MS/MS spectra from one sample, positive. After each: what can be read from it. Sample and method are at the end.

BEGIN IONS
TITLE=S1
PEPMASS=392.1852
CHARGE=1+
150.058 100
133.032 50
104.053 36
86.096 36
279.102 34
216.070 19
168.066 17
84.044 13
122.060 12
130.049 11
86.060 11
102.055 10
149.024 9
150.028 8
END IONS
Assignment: Likely formula C16H29N3O6S ([M+H]+, ion C16H30N3O6S+). Class: Carboxylic acids and derivatives. Retention time: 3.0 min.
Candidates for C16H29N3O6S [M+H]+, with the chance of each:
CCC(C)C(N)C(=O)NC(CCC(=O)NC(CCSC)C(=O)O)C(=O)O (in silico) (0.08)
CSCCC(NC(=O)CCC(NC(=O)C(N)CC(C)C)C(=O)O)C(=O)O (in silico) (0.06)
none of these (0.86)
Peak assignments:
216.070 = C9H14NO3S+
168.066 = C8H10NO3+
150.058 = C5H12NO2S+
149.024 = C8H5O3+
133.032 = C5H9O2S+
130.049 = C5H8NO3+
122.060 = C7H8NO+
104.053 = C4H10NS+
102.055 = C4H8NO2+
86.096 = C5H12N+
86.060 = C4H8NO+
84.044 = C4H6NO+

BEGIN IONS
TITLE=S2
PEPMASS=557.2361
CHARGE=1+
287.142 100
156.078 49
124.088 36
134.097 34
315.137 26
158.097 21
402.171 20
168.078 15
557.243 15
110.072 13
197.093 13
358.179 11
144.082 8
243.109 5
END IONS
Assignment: Unassigned. Retention time: 3.0 min.

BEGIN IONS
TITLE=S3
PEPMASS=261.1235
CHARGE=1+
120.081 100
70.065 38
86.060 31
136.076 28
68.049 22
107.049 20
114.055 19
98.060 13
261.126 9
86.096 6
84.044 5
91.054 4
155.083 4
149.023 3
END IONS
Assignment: Composition C14H17N2O3+; not identified further. Class: Carboxylic acids and derivatives. Retention time: 3.0 min.
Peak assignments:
261.126 = precursor
136.076 = C8H10NO+
120.081 = C8H10N+
114.055 = C5H8NO2+
107.049 = C7H7O+
98.060 = C5H8NO+
91.054 = C7H7+
86.096 = C5H12N+
86.060 = C4H8NO+
84.044 = C4H6NO+
70.065 = C4H8N+
68.049 = C4H6N+

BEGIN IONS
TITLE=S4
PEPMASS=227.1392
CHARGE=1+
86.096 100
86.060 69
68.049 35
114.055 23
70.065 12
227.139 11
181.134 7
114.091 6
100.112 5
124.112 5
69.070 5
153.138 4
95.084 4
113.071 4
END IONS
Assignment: Level 3: C11H18N2O3 | [M+H]+ | cyclo(L-Leu-L-4-Hyp) or isomer | CC(C)CC1NC(=O)C2CC(O)CN2C1=O. (Organic acids and derivatives > Carboxylic acids and derivatives). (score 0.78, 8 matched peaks). Retention time: 3.1 min.
Peak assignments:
227.139 = precursor
181.134 = C10H17N2O+
153.138 = C9H17N2+
114.091 = C6H12NO+
114.055 = C5H8NO2+
86.096 = C5H12N+
86.060 = C4H8NO+
68.049 = C4H6N+

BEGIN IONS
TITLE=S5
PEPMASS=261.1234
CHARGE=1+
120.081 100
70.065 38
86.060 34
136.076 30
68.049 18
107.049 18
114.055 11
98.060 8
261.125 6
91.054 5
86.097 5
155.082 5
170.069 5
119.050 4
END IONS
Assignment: Composition C14H17N2O3+; not identified further. Class: Carboxylic acids and derivatives. Retention time: 3.1 min.
Peak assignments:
261.125 = precursor
155.082 = C7H11N2O2+
136.076 = C8H10NO+
120.081 = C8H10N+
114.055 = C5H8NO2+
107.049 = C7H7O+
98.060 = C5H8NO+
91.054 = C7H7+
86.097 = C5H12N+
86.060 = C4H8NO+
70.065 = C4H8N+
68.049 = C4H6N+

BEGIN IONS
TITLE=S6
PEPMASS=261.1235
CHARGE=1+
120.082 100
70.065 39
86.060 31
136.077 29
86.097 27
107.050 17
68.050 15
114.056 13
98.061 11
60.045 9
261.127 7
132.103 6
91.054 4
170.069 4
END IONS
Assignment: Likely formula C14H16N2O3 ([M+H]+, ion C14H17N2O3+). Class: Carboxylic acids and derivatives. Retention time: 3.1 min.
Candidates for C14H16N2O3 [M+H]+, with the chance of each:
cyclo(Phe-4-Hyp), O=C1C(Cc2ccccc2)N=C(O)C2CC(O)CN12 (0.30)
cyclo(tyrosyl-prolyl), O=C1NC(Cc2ccc(O)cc2)C(=O)N2CCCC12 (0.27)
cyclo(-L-Phe-D-6-Hyp), O=C1C(Cc2ccccc2)N=C(O)C2(O)CCCN12 (0.09)
O=C1NC(Cc2ccccc2)C(=O)N2CCC(O)C12 (0.03)
none of these (0.31)
Peak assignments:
136.077 = C8H10NO+
120.082 = C8H10N+
114.056 = C5H8NO2+
107.050 = C7H7O+
98.061 = C5H8NO+
91.054 = C7H7+
86.097 = C5H12N+
86.060 = C4H8NO+
70.065 = C4H8N+
68.050 = C4H6N+
60.045 = C2H6NO+

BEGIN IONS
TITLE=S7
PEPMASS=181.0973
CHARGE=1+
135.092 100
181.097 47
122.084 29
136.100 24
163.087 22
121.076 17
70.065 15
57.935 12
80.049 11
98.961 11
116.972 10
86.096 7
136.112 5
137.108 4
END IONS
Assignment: Composition C9H13N2O2+; not identified further. Class: Diazines. Retention time: 3.2 min.
Peak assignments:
181.097 = precursor
163.087 = C9H11N2O+
137.108 = C8H13N2+
136.100 = C8H12N2+•
135.092 = C8H11N2+
122.084 = C7H10N2+•
121.076 = C7H9N2+
80.049 = C5H6N+
70.065 = C4H8N+

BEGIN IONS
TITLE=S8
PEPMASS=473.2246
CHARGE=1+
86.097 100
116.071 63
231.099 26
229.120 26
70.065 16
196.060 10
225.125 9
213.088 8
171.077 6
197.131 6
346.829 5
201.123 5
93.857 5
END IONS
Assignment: Likely formula C20H32N4O9 ([M+H]+, ion C20H33N4O9+). Class: Polypeptides. Retention time: 3.4 min.
Candidates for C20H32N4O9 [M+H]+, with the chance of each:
CC(C)CC(N)C(=O)NC(CCC(=O)O)C(=O)NC(CC(=O)O)C(=O)N1CCCC1C(=O)O (in silico) (0.09)
CCC(C)C(N)C(=O)NC(CCC(=O)O)C(=O)NC(CC(=O)O)C(=O)N1CCCC1C(=O)O (in silico) (0.07)
none of these (0.84)
Peak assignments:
231.099 = C12H13N3O2+•
229.120 = C13H15N3O+•
201.123 = C9H17N2O3+
196.060 = C9H10NO4+
116.071 = C5H10NO2+
86.097 = C5H12N+
70.065 = C4H8N+

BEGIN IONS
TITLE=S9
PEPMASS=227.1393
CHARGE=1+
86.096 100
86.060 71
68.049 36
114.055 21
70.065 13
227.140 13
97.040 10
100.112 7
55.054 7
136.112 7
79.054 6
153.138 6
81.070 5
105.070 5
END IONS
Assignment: Tentative: cyclo(L-Leu-L-4-Hyp) (C11H18N2O3, [M+H]+), C(C(C)C)C1NC(=O)C2CC(O)CN2C1=O, or a close isomer. Belongs to Organic acids and derivatives > Carboxylic acids and derivatives. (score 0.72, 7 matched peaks). Retention time: 3.4 min.
Peak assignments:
227.140 = precursor
153.138 = C9H17N2+
136.112 = C9H14N+
114.055 = C5H8NO2+
86.096 = C5H12N+
86.060 = C4H8NO+
68.049 = C4H6N+

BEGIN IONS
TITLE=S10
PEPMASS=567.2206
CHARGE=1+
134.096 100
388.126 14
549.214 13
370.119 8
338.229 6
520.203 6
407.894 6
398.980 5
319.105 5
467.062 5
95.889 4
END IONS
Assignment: No confident match or formula. Retention time: 3.4 min.

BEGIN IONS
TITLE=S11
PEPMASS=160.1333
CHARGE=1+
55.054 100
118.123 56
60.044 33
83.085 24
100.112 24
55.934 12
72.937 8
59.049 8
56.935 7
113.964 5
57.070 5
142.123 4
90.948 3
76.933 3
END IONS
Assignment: Composition C8H18NO2+; not identified further. Retention time: 3.5 min.
Peak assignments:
118.123 = C6H16NO+
100.112 = C6H14N+
83.085 = C6H11+
60.044 = C2H6NO+
59.049 = C3H7O+
57.070 = C4H9+
55.054 = C4H7+

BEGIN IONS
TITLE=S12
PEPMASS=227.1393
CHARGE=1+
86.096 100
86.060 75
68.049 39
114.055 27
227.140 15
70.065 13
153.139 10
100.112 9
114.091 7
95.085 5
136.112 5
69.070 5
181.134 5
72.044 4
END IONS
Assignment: [M+H]+ of C11H18N2O3. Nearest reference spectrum cyclo(L-Leu-L-4-Hyp), CC(C)CC1NC(=O)C2CC(O)CN2C1=O; the fit is partial, so an isomer is as likely. (Organic acids and derivatives > Carboxylic acids and derivatives). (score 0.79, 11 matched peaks). Retention time: 3.6 min.
Peak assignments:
227.140 = precursor
181.134 = C10H17N2O+
153.139 = C9H17N2+
136.112 = C9H14N+
114.091 = C6H12NO+
114.055 = C5H8NO2+
86.096 = C5H12N+
86.060 = C4H8NO+
72.044 = C3H6NO+
70.065 = C4H8N+
69.070 = C5H9+
68.049 = C4H6N+

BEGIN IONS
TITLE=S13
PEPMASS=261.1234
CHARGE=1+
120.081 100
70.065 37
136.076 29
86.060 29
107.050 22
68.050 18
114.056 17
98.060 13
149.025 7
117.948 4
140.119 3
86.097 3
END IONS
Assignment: Likely formula C14H16N2O3 ([M+H]+, ion C14H17N2O3+). Class: Carboxylic acids and derivatives. Retention time: 3.6 min.
Candidates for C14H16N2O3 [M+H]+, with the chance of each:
cyclo(Phe-4-Hyp), O=C1C(Cc2ccccc2)N=C(O)C2CC(O)CN12 (0.30)
cyclo(tyrosyl-prolyl), O=C1NC(Cc2ccc(O)cc2)C(=O)N2CCCC12 (0.27)
cyclo(-L-Phe-D-6-Hyp), O=C1C(Cc2ccccc2)N=C(O)C2(O)CCCN12 (0.09)
O=C1NC(Cc2ccccc2)C(=O)N2CCC(O)C12 (0.03)
none of these (0.31)
Peak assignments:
136.076 = C8H10NO+
120.081 = C8H10N+
114.056 = C5H8NO2+
107.050 = C7H7O+
98.060 = C5H8NO+
86.060 = C4H8NO+
70.065 = C4H8N+
68.050 = C4H6N+

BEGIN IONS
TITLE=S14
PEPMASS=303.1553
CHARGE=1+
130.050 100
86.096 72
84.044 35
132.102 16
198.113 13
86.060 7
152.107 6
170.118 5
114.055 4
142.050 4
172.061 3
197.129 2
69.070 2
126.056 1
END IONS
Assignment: Likely formula C13H22N2O6 ([M+H]+, ion C13H23N2O6+). Class: Carboxylic acids and derivatives. Retention time: 3.6 min.
Candidates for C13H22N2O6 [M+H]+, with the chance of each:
CC(=O)NC(CCC(=O)NC(CC(C)C)C(=O)O)C(=O)O (in silico) (0.19)
none of these (0.81)
Peak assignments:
198.113 = C10H16NO3+
170.118 = C9H16NO2+
152.107 = C9H14NO+
132.102 = C6H14NO2+
130.050 = C5H8NO3+
114.055 = C5H8NO2+
86.096 = C5H12N+
86.060 = C4H8NO+
84.044 = C4H6NO+

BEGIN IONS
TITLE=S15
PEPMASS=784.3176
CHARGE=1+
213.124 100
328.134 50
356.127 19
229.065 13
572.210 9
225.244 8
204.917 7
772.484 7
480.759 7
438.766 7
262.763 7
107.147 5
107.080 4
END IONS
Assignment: Unknown. Retention time: 3.7 min.

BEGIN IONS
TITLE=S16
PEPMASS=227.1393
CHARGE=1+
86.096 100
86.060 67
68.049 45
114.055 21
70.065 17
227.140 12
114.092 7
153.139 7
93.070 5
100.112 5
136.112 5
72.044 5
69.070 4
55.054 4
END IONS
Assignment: Tentative: cyclo(L-Leu-L-4-Hyp) (C11H18N2O3, [M+H]+), CC(C)CC1NC(=O)C2CC(O)CN2C1=O, or a close isomer. Belongs to Organic acids and derivatives > Carboxylic acids and derivatives. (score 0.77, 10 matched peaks). Retention time: 3.7 min.
Peak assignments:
227.140 = precursor
153.139 = C9H17N2+
136.112 = C9H14N+
114.092 = C6H12NO+
114.055 = C5H8NO2+
93.070 = C7H9+
86.096 = C5H12N+
86.060 = C4H8NO+
72.044 = C3H6NO+
70.065 = C4H8N+
69.070 = C5H9+
68.049 = C4H6N+

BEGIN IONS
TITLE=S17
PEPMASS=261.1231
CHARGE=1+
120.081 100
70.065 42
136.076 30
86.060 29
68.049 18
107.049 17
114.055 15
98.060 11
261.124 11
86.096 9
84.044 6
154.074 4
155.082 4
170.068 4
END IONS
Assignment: Likely formula C14H16N2O3 ([M+H]+, ion C14H17N2O3+). Class: Carboxylic acids and derivatives. Retention time: 3.7 min.
Candidates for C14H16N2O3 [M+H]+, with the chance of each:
cyclo(Phe-4-Hyp), O=C1C(Cc2ccccc2)N=C(O)C2CC(O)CN12 (0.30)
cyclo(tyrosyl-prolyl), O=C1NC(Cc2ccc(O)cc2)C(=O)N2CCCC12 (0.27)
cyclo(-L-Phe-D-6-Hyp), O=C1C(Cc2ccccc2)N=C(O)C2(O)CCCN12 (0.09)
O=C1NC(Cc2ccccc2)C(=O)N2CCC(O)C12 (0.03)
none of these (0.31)
Peak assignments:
261.124 = precursor
136.076 = C8H10NO+
120.081 = C8H10N+
114.055 = C5H8NO2+
107.049 = C7H7O+
98.060 = C5H8NO+
86.096 = C5H12N+
86.060 = C4H8NO+
84.044 = C4H6NO+
70.065 = C4H8N+
68.049 = C4H6N+

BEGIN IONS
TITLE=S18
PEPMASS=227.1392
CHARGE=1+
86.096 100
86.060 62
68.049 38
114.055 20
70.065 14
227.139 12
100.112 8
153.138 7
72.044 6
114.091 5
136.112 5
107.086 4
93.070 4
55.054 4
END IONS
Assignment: Level 3: C11H18N2O3 | [M+H]+ | cyclo(L-Leu-L-4-Hyp) or isomer | CC(C)CC1NC(=O)C2CC(O)CN2C1=O. Class: Carboxylic acids and derivatives. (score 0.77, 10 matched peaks). Retention time: 3.8 min.
Peak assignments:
227.139 = precursor
153.138 = C9H17N2+
136.112 = C9H14N+
114.091 = C6H12NO+
114.055 = C5H8NO2+
107.086 = C8H11+
93.070 = C7H9+
86.096 = C5H12N+
86.060 = C4H8NO+
72.044 = C3H6NO+
70.065 = C4H8N+
68.049 = C4H6N+

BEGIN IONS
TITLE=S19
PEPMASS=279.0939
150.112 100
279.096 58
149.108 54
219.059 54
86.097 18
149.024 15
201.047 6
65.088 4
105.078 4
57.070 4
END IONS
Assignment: No confident match or formula. Retention time: 3.8 min.

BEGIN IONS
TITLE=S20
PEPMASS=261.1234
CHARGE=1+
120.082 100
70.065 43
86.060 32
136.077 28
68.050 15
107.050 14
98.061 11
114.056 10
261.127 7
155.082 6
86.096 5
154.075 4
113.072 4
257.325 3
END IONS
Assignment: Likely formula C14H16N2O3 ([M+H]+, ion C14H17N2O3+). Class: Carboxylic acids and derivatives. Retention time: 3.8 min.
Candidates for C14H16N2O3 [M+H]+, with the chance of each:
cyclo(Phe-4-Hyp), O=C1C(Cc2ccccc2)N=C(O)C2CC(O)CN12 (0.30)
cyclo(tyrosyl-prolyl), O=C1NC(Cc2ccc(O)cc2)C(=O)N2CCCC12 (0.27)
cyclo(-L-Phe-D-6-Hyp), O=C1C(Cc2ccccc2)N=C(O)C2(O)CCCN12 (0.09)
O=C1NC(Cc2ccccc2)C(=O)N2CCC(O)C12 (0.03)
none of these (0.31)
Peak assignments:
155.082 = C7H11N2O2+
120.082 = C8H10N+
114.056 = C5H8NO2+
107.050 = C7H7O+
98.061 = C5H8NO+
86.096 = C5H12N+
86.060 = C4H8NO+
70.065 = C4H8N+
68.050 = C4H6N+

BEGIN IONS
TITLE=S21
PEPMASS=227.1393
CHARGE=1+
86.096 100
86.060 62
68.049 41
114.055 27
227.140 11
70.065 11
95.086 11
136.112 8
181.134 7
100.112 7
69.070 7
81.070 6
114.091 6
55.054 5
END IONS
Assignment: Level 3: C11H18N2O3 | [M+H]+ | cyclo(L-Leu-L-4-Hyp) or isomer | C1C(O)CC2C(=O)NC(CC(C)C)C(=O)N12. Compound class: Organic acids and derivatives / Carboxylic acids and derivatives. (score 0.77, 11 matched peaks). Retention time: 3.8 min.
Peak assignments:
227.140 = precursor
181.134 = C10H17N2O+
136.112 = C9H14N+
114.091 = C6H12NO+
114.055 = C5H8NO2+
86.096 = C5H12N+
86.060 = C4H8NO+
81.070 = C6H9+
70.065 = C4H8N+
69.070 = C5H9+
68.049 = C4H6N+

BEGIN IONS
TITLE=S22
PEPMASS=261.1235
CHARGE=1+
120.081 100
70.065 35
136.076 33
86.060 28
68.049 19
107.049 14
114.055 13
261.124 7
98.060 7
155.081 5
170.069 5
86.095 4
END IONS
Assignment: Composition C14H17N2O3+; not identified further. Class: Carboxylic acids and derivatives. Retention time: 3.8 min.
Peak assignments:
261.124 = precursor
155.081 = C7H11N2O2+
136.076 = C8H10NO+
120.081 = C8H10N+
114.055 = C5H8NO2+
107.049 = C7H7O+
98.060 = C5H8NO+
86.060 = C4H8NO+
70.065 = C4H8N+
68.049 = C4H6N+

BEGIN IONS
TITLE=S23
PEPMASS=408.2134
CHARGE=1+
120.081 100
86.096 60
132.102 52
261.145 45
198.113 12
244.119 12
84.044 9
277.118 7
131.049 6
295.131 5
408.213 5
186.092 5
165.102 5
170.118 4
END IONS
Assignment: Likely formula C20H29N3O6 ([M+H]+, ion C20H30N3O6+). Class: Carboxylic acids and derivatives. Retention time: 3.9 min.
Candidates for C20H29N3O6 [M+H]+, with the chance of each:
CC(C)CC(NC(=O)CCC(NC(=O)C(N)Cc1ccccc1)C(=O)O)C(=O)O (in silico) (0.16)
none of these (0.84)
Peak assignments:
408.213 = precursor
277.118 = C14H17N2O4+
261.145 = C11H21N2O5+
198.113 = C10H16NO3+
186.092 = C12H12NO+
170.118 = C9H16NO2+
165.102 = C9H13N2O+
132.102 = C6H14NO2+
131.049 = C9H7O+
120.081 = C8H10N+
86.096 = C5H12N+
84.044 = C4H6NO+

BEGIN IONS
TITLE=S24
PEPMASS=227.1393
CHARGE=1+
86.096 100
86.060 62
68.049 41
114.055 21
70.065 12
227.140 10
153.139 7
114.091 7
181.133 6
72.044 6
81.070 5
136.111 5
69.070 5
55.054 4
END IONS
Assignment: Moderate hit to cyclo(L-Leu-L-4-Hyp), CC(C)CC1NC(=O)C2CC(O)CN2C1=O; C11H18N2O3 as [M+H]+. The formula is firmer than the structure. (Carboxylic acids and derivatives). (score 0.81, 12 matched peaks). Retention time: 3.9 min.
Peak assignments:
227.140 = precursor
181.133 = C10H17N2O+
153.139 = C9H17N2+
136.111 = C9H14N+
114.091 = C6H12NO+
114.055 = C5H8NO2+
86.096 = C5H12N+
86.060 = C4H8NO+
81.070 = C6H9+
72.044 = C3H6NO+
70.065 = C4H8N+
69.070 = C5H9+
68.049 = C4H6N+

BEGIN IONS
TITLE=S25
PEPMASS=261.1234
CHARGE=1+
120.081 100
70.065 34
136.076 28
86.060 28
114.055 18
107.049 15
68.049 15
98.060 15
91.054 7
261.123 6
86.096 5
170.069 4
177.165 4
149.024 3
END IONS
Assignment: Composition C14H17N2O3+; not identified further. Class: Carboxylic acids and derivatives. Retention time: 4.0 min.
Peak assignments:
261.123 = precursor
136.076 = C8H10NO+
120.081 = C8H10N+
114.055 = C5H8NO2+
107.049 = C7H7O+
98.060 = C5H8NO+
91.054 = C7H7+
86.096 = C5H12N+
86.060 = C4H8NO+
70.065 = C4H8N+
68.049 = C4H6N+

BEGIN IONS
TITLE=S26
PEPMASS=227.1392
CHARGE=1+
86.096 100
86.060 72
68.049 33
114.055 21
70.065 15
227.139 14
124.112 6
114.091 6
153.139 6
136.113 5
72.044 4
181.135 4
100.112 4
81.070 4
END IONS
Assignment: Tentative: cyclo(L-Leu-L-4-Hyp) (C11H18N2O3, [M+H]+), CC(C)CC1NC(=O)C2CC(O)CN2C1=O, or a close isomer. Class: Organic acids and derivatives > Carboxylic acids and derivatives. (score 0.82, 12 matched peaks). Retention time: 4.0 min.
Peak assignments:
227.139 = precursor
153.139 = C9H17N2+
136.113 = C9H14N+
124.112 = C8H14N+
114.091 = C6H12NO+
114.055 = C5H8NO2+
86.096 = C5H12N+
86.060 = C4H8NO+
81.070 = C6H9+
72.044 = C3H6NO+
70.065 = C4H8N+
68.049 = C4H6N+

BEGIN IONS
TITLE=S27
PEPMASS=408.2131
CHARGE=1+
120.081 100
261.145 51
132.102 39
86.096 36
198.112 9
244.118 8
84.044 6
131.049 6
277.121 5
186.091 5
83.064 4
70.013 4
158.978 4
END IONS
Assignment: Likely formula C20H29N3O6 ([M+H]+, ion C20H30N3O6+). Class: Carboxylic acids and derivatives. Retention time: 4.0 min.
Candidates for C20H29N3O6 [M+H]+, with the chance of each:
CC(C)CC(NC(=O)CCC(NC(=O)C(N)Cc1ccccc1)C(=O)O)C(=O)O (in silico) (0.16)
none of these (0.84)
Peak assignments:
261.145 = C11H21N2O5+
244.118 = C11H18NO5+
198.112 = C10H16NO3+
186.091 = C12H12NO+
132.102 = C6H14NO2+
131.049 = C9H7O+
120.081 = C8H10N+
86.096 = C5H12N+
84.044 = C4H6NO+

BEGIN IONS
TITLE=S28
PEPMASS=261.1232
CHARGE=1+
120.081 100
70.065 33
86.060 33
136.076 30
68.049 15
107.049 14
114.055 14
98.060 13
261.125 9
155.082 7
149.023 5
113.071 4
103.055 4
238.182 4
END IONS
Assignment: Likely formula C14H16N2O3 ([M+H]+, ion C14H17N2O3+). Class: Carboxylic acids and derivatives. Retention time: 4.1 min.
Candidates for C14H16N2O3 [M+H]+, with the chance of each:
cyclo(Phe-4-Hyp), O=C1C(Cc2ccccc2)N=C(O)C2CC(O)CN12 (0.30)
cyclo(tyrosyl-prolyl), O=C1NC(Cc2ccc(O)cc2)C(=O)N2CCCC12 (0.27)
cyclo(-L-Phe-D-6-Hyp), O=C1C(Cc2ccccc2)N=C(O)C2(O)CCCN12 (0.09)
O=C1NC(Cc2ccccc2)C(=O)N2CCC(O)C12 (0.03)
none of these (0.31)
Peak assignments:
261.125 = precursor
155.082 = C7H11N2O2+
149.023 = C8H5O3+
136.076 = C8H10NO+
120.081 = C8H10N+
114.055 = C5H8NO2+
107.049 = C7H7O+
98.060 = C5H8NO+
86.060 = C4H8NO+
70.065 = C4H8N+
68.049 = C4H6N+

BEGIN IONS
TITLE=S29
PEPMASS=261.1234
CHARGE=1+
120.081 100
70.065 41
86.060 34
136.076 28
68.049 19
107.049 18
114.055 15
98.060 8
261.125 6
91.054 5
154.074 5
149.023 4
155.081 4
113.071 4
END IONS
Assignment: Composition C14H17N2O3+; not identified further. Class: Carboxylic acids and derivatives. Retention time: 4.1 min.
Peak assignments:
261.125 = precursor
155.081 = C7H11N2O2+
149.023 = C8H5O3+
136.076 = C8H10NO+
120.081 = C8H10N+
114.055 = C5H8NO2+
113.071 = C5H9N2O+
107.049 = C7H7O+
98.060 = C5H8NO+
91.054 = C7H7+
86.060 = C4H8NO+
70.065 = C4H8N+
68.049 = C4H6N+

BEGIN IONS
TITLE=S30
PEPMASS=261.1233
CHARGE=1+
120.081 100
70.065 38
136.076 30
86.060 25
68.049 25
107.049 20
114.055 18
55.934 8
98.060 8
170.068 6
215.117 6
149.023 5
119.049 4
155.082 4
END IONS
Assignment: Composition C14H17N2O3+; not identified further. Class: Carboxylic acids and derivatives. Retention time: 4.2 min.
Peak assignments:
155.082 = C7H11N2O2+
149.023 = C8H5O3+
136.076 = C8H10NO+
120.081 = C8H10N+
119.049 = C8H7O+
114.055 = C5H8NO2+
107.049 = C7H7O+
98.060 = C5H8NO+
86.060 = C4H8NO+
70.065 = C4H8N+
68.049 = C4H6N+

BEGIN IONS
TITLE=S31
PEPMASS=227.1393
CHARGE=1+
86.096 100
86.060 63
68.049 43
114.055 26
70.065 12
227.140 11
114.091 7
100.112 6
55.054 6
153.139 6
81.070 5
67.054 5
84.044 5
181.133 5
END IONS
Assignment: C11H18N2O3, [M+H]+: cyclo(L-Leu-L-4-Hyp) or an isomer (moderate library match). CC(C)CC1NC(=O)C2CC(O)CN2C1=O. Compound class: Organic acids and derivatives / Carboxylic acids and derivatives. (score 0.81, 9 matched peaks). Retention time: 4.2 min.
Peak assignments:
227.140 = precursor
181.133 = C10H17N2O+
153.139 = C9H17N2+
114.091 = C6H12NO+
114.055 = C5H8NO2+
86.096 = C5H12N+
86.060 = C4H8NO+
68.049 = C4H6N+

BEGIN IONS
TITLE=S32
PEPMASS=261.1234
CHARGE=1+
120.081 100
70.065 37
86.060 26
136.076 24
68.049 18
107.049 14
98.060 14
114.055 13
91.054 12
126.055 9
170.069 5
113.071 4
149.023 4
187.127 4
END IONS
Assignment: Composition C14H17N2O3+; not identified further. Class: Carboxylic acids and derivatives. Retention time: 4.3 min.
Peak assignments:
149.023 = C8H5O3+
136.076 = C8H10NO+
126.055 = C6H8NO2+
120.081 = C8H10N+
114.055 = C5H8NO2+
113.071 = C5H9N2O+
107.049 = C7H7O+
98.060 = C5H8NO+
91.054 = C7H7+
86.060 = C4H8NO+
70.065 = C4H8N+
68.049 = C4H6N+

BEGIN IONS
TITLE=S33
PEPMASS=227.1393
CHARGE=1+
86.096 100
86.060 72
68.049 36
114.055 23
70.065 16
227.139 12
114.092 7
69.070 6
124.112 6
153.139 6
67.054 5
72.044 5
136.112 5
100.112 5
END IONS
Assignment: Tentative: cyclo(L-Leu-L-4-Hyp) (C11H18N2O3, [M+H]+), CC(C)CC1NC(=O)C2CC(O)CN2C1=O, or a close isomer. Class: Organic acids and derivatives > Carboxylic acids and derivatives. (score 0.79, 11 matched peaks). Retention time: 4.3 min.
Peak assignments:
227.139 = precursor
153.139 = C9H17N2+
136.112 = C9H14N+
124.112 = C8H14N+
114.092 = C6H12NO+
114.055 = C5H8NO2+
86.096 = C5H12N+
86.060 = C4H8NO+
72.044 = C3H6NO+
70.065 = C4H8N+
69.070 = C5H9+
68.049 = C4H6N+
67.054 = C5H7+

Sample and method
Organism: Amycolatopsis japonicum
Instrument: Orbitrap ID-X
Preparation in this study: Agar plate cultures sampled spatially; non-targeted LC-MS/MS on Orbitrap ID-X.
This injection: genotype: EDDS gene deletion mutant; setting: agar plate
Data set: Spatial Metabolomics of Amycolatopsis japonicum and different soil strain interactions
Tags: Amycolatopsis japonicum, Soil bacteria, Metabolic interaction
